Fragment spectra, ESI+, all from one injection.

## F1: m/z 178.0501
95.049 : 8 [C6H7O+]; 119.049 : 3; 122.060 : 10 [C7H8NO+]; 135.031 : 9; 141.055 : 3; 150.055 : 100 [C8H8NO2+]; 178.050 : 33 [C9H8NO3+ precursor]
Call: C9H8NO3+; most likely C9H7NO3 as [M+H]+. No structure assigned. It comes off at 2.2 min.
Candidates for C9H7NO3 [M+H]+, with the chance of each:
  5-Methoxyisatin, COc1ccc2c(c1)C(=O)C(=O)N2 0.18
  other 0.82

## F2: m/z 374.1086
86.096 : 8; 95.049 : 2 [C6H7O+]; 110.060 : 11 [C6H8NO+]; 122.060 : 6 [C7H8NO+]; 123.044 : 7; 138.055 : 7 [C7H8NO2+]; 166.050 : 100 [C8H8NO3+]; 194.045 : 96 [C9H8NO4+]; 212.057 : 7; 243.133 : 5
Call: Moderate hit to DIMBOA + O-Hex, COc1ccc2c(c1)OC(OC1OC(CO)C(O)C(O)C1O)C(=O)N2O; C15H19NO10 as [M+H]+. The formula is firmer than the structure. (Organooxygen compounds). It comes off at 2.3 min.

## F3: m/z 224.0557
80.050 : 2; 92.050 : 1; 95.012 : 1; 95.049 : 2; 107.036 : 1; 109.029 : 2; 109.053 : 3; 110.036 : 11 [C6H6O2+•]; 123.044 : 12 [C7H7O2+]; 125.047 : 6; 125.060 : 11 [C7H9O2+]; 136.039 : 9 [C7H6NO2+]; 137.047 : 40 [C7H7NO2+•]; 148.039 : 7 [C8H6NO2+]; 150.055 : 2; 152.071 : 2; 153.042 : 9 [C7H7NO3+•]; 153.055 : 8 [C8H9O3+]; 155.975 : 5; 164.034 : 10 [C8H6NO3+]; 165.042 : 4; 165.055 : 2; 166.014 : 16 [C7H4NO4+]; 177.957 : 2; 179.058 : 44 [C9H9NO3+•]; 180.029 : 12 [C8H6NO4+]; 181.037 : 13 [C8H7NO4+•]; 195.052 : 2; 196.061 : 65 [C9H10NO4+]; 200.972 : 5; 205.059 : 1; 207.053 : 3; 224.055 : 100 [C10H10NO5+ precursor]
Call: The ion is C10H10NO5+. It comes off at 2.3 min.

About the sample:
Sample origin: Zea mays, Bacillus subtilis
Mass spectrometer: Q-Exactive
Preparation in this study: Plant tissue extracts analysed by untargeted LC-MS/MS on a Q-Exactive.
Time: time point T4
Material: root
Data set: Corn Time Laps II
Tags: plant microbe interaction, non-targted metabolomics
